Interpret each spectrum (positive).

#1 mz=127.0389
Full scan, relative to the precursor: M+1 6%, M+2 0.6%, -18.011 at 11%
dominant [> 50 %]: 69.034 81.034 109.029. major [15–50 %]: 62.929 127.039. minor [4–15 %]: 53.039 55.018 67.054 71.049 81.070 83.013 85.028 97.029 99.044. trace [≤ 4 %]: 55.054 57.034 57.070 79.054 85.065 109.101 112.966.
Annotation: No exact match. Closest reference: Monomethyl glutaric acid, COC(=O)CCCC(=O)O ([M+H-H2O]+ 129.0546), shifted by -2.0157 (-H2). Ion formula C6H7O3+. Treat the relationship as a lead only. Retention 267 s. Collision energy 60.
Peak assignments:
53.039 C4H5+ loss of C2H2O3
55.018 C3H3O+ loss of C3H4O2
55.054 C4H7+ loss of C2O3
57.034 C3H5O+ loss of C3H2O2
69.034 C4H5O+ loss of C2H2O2
71.049 C4H7O+ loss of C2O2
81.034 C5H5O+ loss of CH2O2
83.013 C4H3O2+ loss of C2H4O
85.028 C4H5O2+ loss of C2H2O
97.029 C5H5O2+ loss of CH2O
99.044 C5H7O2+ loss of CO
109.029 C6H5O2+ loss of H2O
127.039 C6H7O3+ (precursor)

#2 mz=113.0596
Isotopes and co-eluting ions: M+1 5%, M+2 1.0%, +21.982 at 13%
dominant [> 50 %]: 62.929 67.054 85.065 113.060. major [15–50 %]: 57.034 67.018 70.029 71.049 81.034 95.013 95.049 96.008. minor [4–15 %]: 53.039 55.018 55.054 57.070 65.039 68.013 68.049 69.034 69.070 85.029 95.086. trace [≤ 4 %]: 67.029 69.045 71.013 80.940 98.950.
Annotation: Ion formula C6H9O2+; adduct and structure open. Retention 247 s. Collision energy 60.
Peak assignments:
53.039 C4H5+ loss of C2H4O2
55.018 C3H3O+ loss of C3H6O
55.054 C4H7+ loss of C2H2O2
57.034 C3H5O+ loss of C3H4O
57.070 C4H9+ loss of C2O2
65.039 C5H5+ loss of CH4O2
67.018 C4H3O+ loss of C2H6O
67.054 C5H7+ loss of CH2O2
69.034 C4H5O+ loss of C2H4O
69.070 C5H9+ loss of CO2
71.049 C4H7O+ loss of C2H2O
81.034 C5H5O+ loss of CH4O
85.029 C4H5O2+ loss of C2H4
85.065 C5H9O+ loss of CO
95.049 C6H7O+ loss of H2O
113.060 C6H9O2+ (precursor)

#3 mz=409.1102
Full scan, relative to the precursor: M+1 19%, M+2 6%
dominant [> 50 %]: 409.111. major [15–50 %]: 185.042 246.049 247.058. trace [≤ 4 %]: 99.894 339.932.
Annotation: Likely formula C17H22O10 ([M+Na]+, ion C17H22NaO10+). Likely class: Organooxygen compounds. Retention 245 s. Collision energy 60.
Possible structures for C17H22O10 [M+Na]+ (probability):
Sinapic acid O-glucoside, COc1cc(C=CC(=O)O)cc(OC)c1OC1OC(CO)C(O)C(O)C1O: 0.48
Sinapoylhexoside, COc1cc(C=CC(=O)OC2OC(CO)C(O)C(O)C2O)cc(OC)c1O: 0.03
something else: 0.49
Peak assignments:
185.042 C6H10NaO5+
246.049 C11H11NaO5+•
247.058 C11H12NaO5+
409.111 C17H22NaO10+ (precursor)

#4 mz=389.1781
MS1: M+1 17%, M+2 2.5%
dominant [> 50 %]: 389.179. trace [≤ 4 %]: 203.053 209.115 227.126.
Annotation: Likely formula C16H30O9 ([M+Na]+, ion C16H30NaO9+). Retention 250 s. Collision energy 60.
Peak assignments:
203.053 C6H12NaO6+
209.115 C10H18NaO3+
227.126 C10H20NaO4+
389.179 C16H30NaO9+ (precursor)

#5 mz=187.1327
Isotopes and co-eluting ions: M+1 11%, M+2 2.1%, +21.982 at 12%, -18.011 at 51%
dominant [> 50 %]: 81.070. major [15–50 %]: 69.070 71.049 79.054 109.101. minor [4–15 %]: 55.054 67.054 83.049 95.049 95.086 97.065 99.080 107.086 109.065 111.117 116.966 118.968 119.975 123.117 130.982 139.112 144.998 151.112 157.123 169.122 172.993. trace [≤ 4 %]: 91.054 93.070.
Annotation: Ion formula C10H19O3+; adduct and structure open. Possibly formed in the source. Retention 255 s. Collision energy 60.
Peak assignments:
55.054 C4H7+
67.054 C5H7+
69.070 C5H9+
71.049 C4H7O+
79.054 C6H7+
81.070 C6H9+
83.049 C5H7O+
95.049 C6H7O+ loss of C4H12O2
95.086 C7H11+ loss of C3H8O3
97.065 C6H9O+ loss of C4H10O2
99.080 C6H11O+ loss of C4H8O2
107.086 C8H11+ loss of C2H8O3
109.065 C7H9O+ loss of C3H10O2
109.101 C8H13+ loss of C2H6O3
111.117 C8H15+ loss of C2H4O3
123.117 C9H15+ loss of CH2O2 + H2O
139.112 C9H15O+ loss of CH4O2
151.112 C10H15O+ loss of 2 H2O
157.123 C9H17O2+ loss of CH2O
169.122 C10H17O2+ loss of H2O

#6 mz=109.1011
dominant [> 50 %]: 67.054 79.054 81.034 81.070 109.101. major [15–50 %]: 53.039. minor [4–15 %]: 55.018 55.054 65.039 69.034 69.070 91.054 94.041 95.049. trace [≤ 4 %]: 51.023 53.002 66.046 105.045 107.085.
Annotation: Ion formula C8H13+; adduct and structure open. Retention 249 s. Collision energy 60.
Peak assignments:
53.039 C4H5+ loss of C4H8
55.054 C4H7+ loss of C4H6
65.039 C5H5+ loss of C3H8
67.054 C5H7+ loss of C3H6
69.070 C5H9+ loss of C3H4
79.054 C6H7+ loss of C2H6
81.070 C6H9+ loss of C2H4
109.101 C8H13+ (precursor)

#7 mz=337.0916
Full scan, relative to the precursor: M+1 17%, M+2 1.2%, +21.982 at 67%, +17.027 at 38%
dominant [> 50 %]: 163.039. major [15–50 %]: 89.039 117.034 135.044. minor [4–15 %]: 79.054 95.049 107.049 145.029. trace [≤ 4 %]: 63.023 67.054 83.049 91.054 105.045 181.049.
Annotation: Ion formula C16H17O8+; adduct and structure open. Likely class: Cinnamic acids and derivatives. Retention 268 s. Collision energy 60.
Peak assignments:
79.054 C6H7+
89.039 C7H5+
95.049 C6H7O+
107.049 C7H7O+
117.034 C8H5O+
135.044 C8H7O2+
145.029 C9H5O2+
163.039 C9H7O3+

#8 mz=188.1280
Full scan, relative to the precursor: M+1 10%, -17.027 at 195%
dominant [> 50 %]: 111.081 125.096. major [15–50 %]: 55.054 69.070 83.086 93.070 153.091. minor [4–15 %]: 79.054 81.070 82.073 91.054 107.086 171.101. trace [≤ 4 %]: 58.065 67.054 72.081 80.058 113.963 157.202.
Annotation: Ion formula C9H18NO3+; adduct and structure open. Likely class: Lactones. Retention 254 s. Collision energy 60.
Peak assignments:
55.054 C4H7+
69.070 C5H9+
79.054 C6H7+
81.070 C6H9+
83.086 C6H11+
91.054 C7H7+ loss of C2H11NO3
93.070 C7H9+ loss of C2H9NO3
107.086 C8H11+ loss of CH7NO3
111.081 C7H11O+ loss of C2H7NO2
125.096 C8H13O+ loss of CH5NO2
153.091 C9H13O2+ loss of H2O + NH3
171.101 C9H15O3+ loss of NH3

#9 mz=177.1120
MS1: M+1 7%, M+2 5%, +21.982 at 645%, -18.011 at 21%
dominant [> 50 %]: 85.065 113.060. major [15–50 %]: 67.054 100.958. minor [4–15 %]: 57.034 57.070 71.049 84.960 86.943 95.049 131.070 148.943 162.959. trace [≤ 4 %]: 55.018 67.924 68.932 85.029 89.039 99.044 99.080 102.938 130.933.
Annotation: Ion formula C8H17O4+; adduct and structure open. Retention 244 s. Collision energy 60.
Peak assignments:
57.034 C3H5O+
57.070 C4H9+
67.054 C5H7+
71.049 C4H7O+
85.065 C5H9O+ loss of C3H8O3
95.049 C6H7O+ loss of C2H10O3
113.060 C6H9O2+ loss of C2H8O2
131.070 C6H11O3+ loss of C2H6O

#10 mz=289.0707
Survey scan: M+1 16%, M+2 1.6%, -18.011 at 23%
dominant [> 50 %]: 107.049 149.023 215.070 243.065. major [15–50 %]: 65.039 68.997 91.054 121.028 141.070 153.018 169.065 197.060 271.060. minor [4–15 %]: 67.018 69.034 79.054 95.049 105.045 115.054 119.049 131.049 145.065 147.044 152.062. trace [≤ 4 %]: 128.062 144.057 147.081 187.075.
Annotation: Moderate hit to Dihydrokaempferol, O=C1c2c(O)cc(O)cc2OC(c2ccc(O)cc2)C1O; C15H12O6 as [M+H]+. The formula is firmer than the structure. Ambiguous: Maesopsin (O=C1c2c(O)cc(O)cc2OC1(O)Cc1ccc(O)cc1) fits too. Belongs to Flavonoids. Retention 259 s. Collision energy 60.
Peak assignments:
65.039 C5H5+
68.997 C3HO2+
91.054 C7H7+
107.049 C7H7O+
115.054 C9H7+
119.049 C8H7O+
121.028 C7H5O2+
131.049 C9H7O+
141.070 C11H9+
145.065 C10H9O+
147.044 C9H7O2+
149.023 C8H5O3+
153.018 C7H5O4+
169.065 C12H9O+
187.075 C12H11O2+
197.060 C13H9O2+ loss of C2H4O4
215.070 C13H11O3+ loss of C2H2O3
243.065 C14H11O4+ loss of CH2O2
271.060 C15H11O5+ loss of H2O

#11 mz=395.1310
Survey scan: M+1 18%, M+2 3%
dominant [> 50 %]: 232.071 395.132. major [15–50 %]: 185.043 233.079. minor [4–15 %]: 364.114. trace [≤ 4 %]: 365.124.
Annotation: [M+Na]+, C17H24O9, c1(C=CCO)cc(OC)c(OC2OC(CO)C(O)C(O)C2O)c(OC)c1, Syringin [level 2] Isomers are not excluded. Class: Organic oxygen compounds > Organooxygen compounds. Retention 244 s. Collision energy 60.
Peak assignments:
185.043 C6H10NaO5+
232.071 C11H13NaO4+•
233.079 C11H14NaO4+
364.114 C16H21NaO8+•
395.132 C17H24NaO9+ (precursor)

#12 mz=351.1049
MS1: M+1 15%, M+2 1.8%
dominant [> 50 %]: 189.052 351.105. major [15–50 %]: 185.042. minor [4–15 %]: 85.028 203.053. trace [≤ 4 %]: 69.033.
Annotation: Level 3: related to the [M+Na]+ ion of 3-[4-methoxy-2-[(2S,3R,4S,5S,6R)-3,4,5-trihydroxy-6-(hydroxymethyl)oxan-2-yl]oxyphenyl]prop-2-enoic acid, COc1ccc(C=CC(=O)O)c(OC2OC(CO)C(O)C(O)C2O)c1, with -CO (-27.9949 Da). So [M+Na]+ of C15H20O8. The link is tentative. Retention 269 s. Collision energy 60.
Peak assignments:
69.033 C4H5O+
85.028 C4H5O2+
185.042 C6H10NaO5+
189.052 C9H10NaO3+
203.053 C6H12NaO6+
351.105 C15H20NaO8+ (precursor)

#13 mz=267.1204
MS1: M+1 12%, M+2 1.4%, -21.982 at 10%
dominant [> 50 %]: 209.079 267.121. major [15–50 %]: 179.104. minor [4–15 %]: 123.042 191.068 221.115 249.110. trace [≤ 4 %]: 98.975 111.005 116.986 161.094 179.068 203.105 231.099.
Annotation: Likely formula C12H20O5 ([M+Na]+, ion C12H20NaO5+). Retention 265 s. Collision energy 60.
Peak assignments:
123.042 C5H8NaO2+
161.094 C9H14NaO+
179.104 C9H16NaO2+ loss of C3H4O3
191.068 C9H12NaO3+ loss of C3H8O2
209.079 C9H14NaO4+ loss of C3H6O
221.115 C11H18NaO3+ loss of CH2O2
249.110 C12H18NaO4+ loss of H2O
267.121 C12H20NaO5+ (precursor)

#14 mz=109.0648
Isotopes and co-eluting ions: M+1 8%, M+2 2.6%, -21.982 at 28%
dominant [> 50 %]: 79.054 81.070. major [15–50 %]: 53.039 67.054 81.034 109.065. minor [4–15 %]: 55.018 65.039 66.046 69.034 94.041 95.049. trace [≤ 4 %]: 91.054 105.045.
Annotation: Ion formula C7H9O+; adduct and structure open. Retention 251 s. Collision energy 60.
Peak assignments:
53.039 C4H5+ loss of C3H4O
55.018 C3H3O+ loss of C4H6
65.039 C5H5+ loss of C2H4O
67.054 C5H7+ loss of C2H2O
69.034 C4H5O+ loss of C3H4
79.054 C6H7+ loss of CH2O
81.034 C5H5O+ loss of C2H4
81.070 C6H9+ loss of CO
95.049 C6H7O+ loss of CH2
109.065 C7H9O+ (precursor)

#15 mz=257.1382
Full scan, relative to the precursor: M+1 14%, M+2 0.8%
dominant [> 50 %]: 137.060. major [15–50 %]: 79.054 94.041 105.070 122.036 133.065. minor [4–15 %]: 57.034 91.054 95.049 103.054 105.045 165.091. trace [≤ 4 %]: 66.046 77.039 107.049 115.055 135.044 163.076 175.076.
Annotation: Likely formula C13H20O5 ([M+H]+, ion C13H21O5+). Retention 262 s. Collision energy 60.
Possible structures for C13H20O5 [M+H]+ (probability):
2-[4-(3-Hydroxypropyl)-2-methoxyphenoxy]-1,3-propanediol, COc1cc(CCCO)ccc1OC(CO)CO: 0.50
something else: 0.50
Peak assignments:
57.034 C3H5O+
79.054 C6H7+
91.054 C7H7+
94.041 C6H6O+•
95.049 C6H7O+
103.054 C8H7+
105.070 C8H9+
122.036 C7H6O2+•
133.065 C9H9O+
137.060 C8H9O2+
165.091 C10H13O2+ loss of C3H8O3

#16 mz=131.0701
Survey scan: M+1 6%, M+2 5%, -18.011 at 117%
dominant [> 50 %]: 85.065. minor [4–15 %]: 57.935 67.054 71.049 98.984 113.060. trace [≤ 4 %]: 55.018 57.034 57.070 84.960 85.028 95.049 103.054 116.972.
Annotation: Likely formula C6H10O3 ([M+H]+, ion C6H11O3+). Retention 245 s. Collision energy 60.
Peak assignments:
67.054 C5H7+ loss of CH2O2 + H2O
71.049 C4H7O+ loss of C2H4O2
85.065 C5H9O+ loss of CH2O2
113.060 C6H9O2+ loss of H2O

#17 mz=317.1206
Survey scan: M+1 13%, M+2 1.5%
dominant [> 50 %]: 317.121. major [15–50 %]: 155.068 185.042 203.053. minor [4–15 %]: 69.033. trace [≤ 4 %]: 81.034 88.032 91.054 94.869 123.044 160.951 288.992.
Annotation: Likely formula C12H22O8 ([M+Na]+, ion C12H22NaO8+). Retention 251 s. Collision energy 60.
Peak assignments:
69.033 C4H5O+
81.034 C5H5O+
91.054 C7H7+
123.044 C7H7O2+
155.068 C6H12NaO3+
185.042 C6H10NaO5+
203.053 C6H12NaO6+
317.121 C12H22NaO8+ (precursor)

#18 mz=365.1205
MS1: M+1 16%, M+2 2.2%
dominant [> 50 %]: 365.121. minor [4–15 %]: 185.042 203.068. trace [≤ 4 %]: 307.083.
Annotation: Ion formula C16H22NaO8+; adduct and structure open. Retention 257 s. Collision energy 60.
Possible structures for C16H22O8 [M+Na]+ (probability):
Myzodendrone, CC(=O)CCc1ccc(O)c(OC2OC(CO)C(O)C(O)C2O)c1: 0.12
COC(=O)CCc1ccc(OC2OC(CO)C(O)C(O)C2O)cc1: 0.03
something else: 0.85
Peak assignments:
185.042 C6H10NaO5+
203.068 C10H12NaO3+
365.121 C16H22NaO8+ (precursor)

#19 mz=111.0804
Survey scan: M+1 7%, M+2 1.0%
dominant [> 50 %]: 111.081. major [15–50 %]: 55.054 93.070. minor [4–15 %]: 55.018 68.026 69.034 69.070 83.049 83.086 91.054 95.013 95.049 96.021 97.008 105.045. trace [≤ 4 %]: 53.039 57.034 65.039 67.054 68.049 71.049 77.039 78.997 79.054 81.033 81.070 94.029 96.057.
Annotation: Ion formula C7H11O+; adduct and structure open. Possibly formed in the source. Retention 260 s. Collision energy 60.
Peak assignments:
53.039 C4H5+ loss of C3H6O
55.018 C3H3O+ loss of C4H8
55.054 C4H7+ loss of C3H4O
65.039 C5H5+ loss of C2H6O
67.054 C5H7+ loss of C2H4O
69.034 C4H5O+ loss of C3H6
69.070 C5H9+ loss of C2H2O
77.039 C6H5+ loss of CH6O
79.054 C6H7+ loss of CH4O
81.033 C5H5O+ loss of C2H6
81.070 C6H9+ loss of CH2O
83.049 C5H7O+ loss of C2H4
83.086 C6H11+ loss of CO
93.070 C7H9+ loss of H2O
95.049 C6H7O+ loss of CH4
111.081 C7H11O+ (precursor)

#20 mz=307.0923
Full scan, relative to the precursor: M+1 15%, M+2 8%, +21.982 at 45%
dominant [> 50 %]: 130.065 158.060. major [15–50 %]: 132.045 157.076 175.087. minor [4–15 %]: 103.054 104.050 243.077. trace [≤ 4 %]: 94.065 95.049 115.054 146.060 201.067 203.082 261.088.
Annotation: Likely formula C14H14N2O6 ([M+H]+, ion C14H15N2O6+). Retention 246 s. Collision energy 60.
Possible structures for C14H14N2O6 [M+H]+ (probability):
O=C(O)CC(=O)NC(CC1C(=O)Nc2ccccc21)C(=O)O (in silico): 0.15
something else: 0.85
Peak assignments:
103.054 C8H7+
104.050 C7H6N+
130.065 C9H8N+
132.045 C8H6NO+
157.076 C10H9N2+
158.060 C10H8NO+
175.087 C10H11N2O+
243.077 C13H11N2O3+ loss of CH2O2 + H2O

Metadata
Organism: Cormus domestica
Mass spectrometer: Thermo Q Exactive Orbitrap
Study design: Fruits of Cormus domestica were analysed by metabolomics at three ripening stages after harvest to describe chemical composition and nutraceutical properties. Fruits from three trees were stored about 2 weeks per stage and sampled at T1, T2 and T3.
Extract: ethanol:water 4:1
Material: fruit
Method: positive mode, data-dependent top5 MS2
Time: T2 (ripening stage 2)
Run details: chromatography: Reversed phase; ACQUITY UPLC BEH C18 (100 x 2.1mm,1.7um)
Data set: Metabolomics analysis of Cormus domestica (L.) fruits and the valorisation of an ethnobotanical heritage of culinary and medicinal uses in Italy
